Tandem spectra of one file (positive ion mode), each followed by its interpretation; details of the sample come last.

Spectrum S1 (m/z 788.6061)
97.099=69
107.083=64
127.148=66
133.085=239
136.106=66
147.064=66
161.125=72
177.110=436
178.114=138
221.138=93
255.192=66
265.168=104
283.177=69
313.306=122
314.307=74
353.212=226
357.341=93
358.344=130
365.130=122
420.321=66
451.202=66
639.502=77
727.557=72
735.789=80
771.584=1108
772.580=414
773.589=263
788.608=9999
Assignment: The ion is C40H86NO13+. (p = 0.98). It comes off at 7.8 min.
Peak formulas, by exact mass: 107.083 C8H11+; 127.148 C9H19+; 133.085 C6H13O3+; 147.064 C6H11O4+; 177.110 C8H17O4+; 221.138 C10H21O5+; 255.192 C15H27O3+; 313.306 C20H41O2+; 314.307 C19H40NO2+; 358.344 C25H44N+; 639.502 C34H71O10+; 727.557 C38H79O12+ (C2H7NO lost); 771.584 C40H83O13+ (NH3 lost); 772.580 C39H82NO13+ (CH4 lost); 788.608 C40H86NO13+ precursor

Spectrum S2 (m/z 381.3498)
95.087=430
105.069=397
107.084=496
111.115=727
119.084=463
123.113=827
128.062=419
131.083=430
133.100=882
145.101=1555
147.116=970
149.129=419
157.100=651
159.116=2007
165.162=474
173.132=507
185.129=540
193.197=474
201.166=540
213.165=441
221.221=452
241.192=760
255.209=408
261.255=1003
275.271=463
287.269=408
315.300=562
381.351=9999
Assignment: The ion is C28H45+. (p = 0.97). It comes off at 8.2 min.
Peak formulas, by exact mass: 95.087 C7H11+; 105.069 C8H9+; 107.084 C8H11+; 111.115 C8H15+; 119.084 C9H11+; 133.100 C10H13+; 145.101 C11H13+; 147.116 C11H15+; 157.100 C12H13+; 159.116 C12H15+; 165.162 C12H21+; 173.132 C13H17+; 213.165 C16H21+; 241.192 C18H25+; 255.209 C19H27+; 261.255 C19H33+; 275.271 C20H35+; 287.269 C21H35+ (C7H10 lost); 315.300 C23H39+ (C5H6 lost); 381.351 C28H45+ precursor

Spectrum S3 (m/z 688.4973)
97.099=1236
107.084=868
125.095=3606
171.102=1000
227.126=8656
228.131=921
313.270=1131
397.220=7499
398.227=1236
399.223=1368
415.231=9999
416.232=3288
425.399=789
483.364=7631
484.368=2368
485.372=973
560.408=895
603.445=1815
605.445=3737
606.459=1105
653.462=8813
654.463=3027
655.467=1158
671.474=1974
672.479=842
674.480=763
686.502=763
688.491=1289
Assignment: The ion is C37H70NO10+. Class: Glycerolipids. (p = 0.96). It comes off at 8.3 min.
Peak formulas, by exact mass: 97.099 C7H13+; 107.084 C8H11+; 125.095 C8H13O+; 171.102 C9H15O3+; 227.126 C12H19O4+; 313.270 C19H37O3+; 415.231 C21H35O8+; 425.399 C27H53O3+; 483.364 C28H51O6+; 560.408 C30H58NO8+; 603.445 C33H63O9+ (C4H7NO lost); 606.459 C32H64NO9+ (C5H6O lost); 653.462 C37H65O9+ (H2O + NH3 lost); 671.474 C37H67O10+ (NH3 lost); 674.480 C36H68NO10+ (CH2 lost); 688.491 C37H70NO10+ precursor

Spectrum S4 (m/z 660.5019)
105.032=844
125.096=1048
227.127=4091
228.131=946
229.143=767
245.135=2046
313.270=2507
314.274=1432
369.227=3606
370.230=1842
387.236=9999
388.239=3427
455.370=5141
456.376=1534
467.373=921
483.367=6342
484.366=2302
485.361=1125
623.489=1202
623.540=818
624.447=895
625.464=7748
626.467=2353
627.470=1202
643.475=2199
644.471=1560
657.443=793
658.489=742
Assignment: Ion C36H70NO9+, likely [M+NH4]+ of C36H66O9; structure open. (p = 0.91). It comes off at 8.3 min.
Peak formulas, by exact mass: 105.032 C7H5O+; 125.096 C8H13O+; 227.127 C12H19O4+; 229.143 C12H21O4+; 245.135 C12H21O5+; 313.270 C19H37O3+; 387.236 C20H35O7+; 455.370 C27H51O5+; 467.373 C28H51O5+; 483.367 C28H51O6+; 625.464 C36H65O8+ (H2O + NH3 lost); 643.475 C36H67O9+ (NH3 lost); 644.471 C35H66NO9+ (CH4 lost)

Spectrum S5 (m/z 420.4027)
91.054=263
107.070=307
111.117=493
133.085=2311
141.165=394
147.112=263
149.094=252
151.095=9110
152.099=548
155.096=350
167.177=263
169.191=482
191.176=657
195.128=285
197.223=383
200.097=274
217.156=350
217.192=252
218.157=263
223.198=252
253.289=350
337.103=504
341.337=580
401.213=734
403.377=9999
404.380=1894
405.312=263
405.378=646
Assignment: Ion C24H54NO4+, likely [M+NH4]+ of C24H50O4; structure open. (p = 0.94). It comes off at 8.7 min.
Candidates for C24H50O4 [M+NH4]+, with the chance of each: 0.50 2-[2-(2-octadecoxyethoxy)ethoxy]ethanol, CCCCCCCCCCCCCCCCCCOCCOCCOCCO; 0.03 CC(C)CCCCCCCCCCCCCCCOCCOCCOCCO (in silico); 0.47 none of these
Peak formulas, by exact mass: 111.117 C8H15+; 151.095 C6H15O4+; 191.176 C14H23+; 341.337 C22H45O2+ (C2H9NO2 lost); 403.377 C24H51O4+ (NH3 lost)

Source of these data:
Sample origin: Homo sapiens
Instrument: maXis
Preparation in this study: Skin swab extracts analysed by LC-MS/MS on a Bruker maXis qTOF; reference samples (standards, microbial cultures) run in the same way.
Material: skin swab
Dataset: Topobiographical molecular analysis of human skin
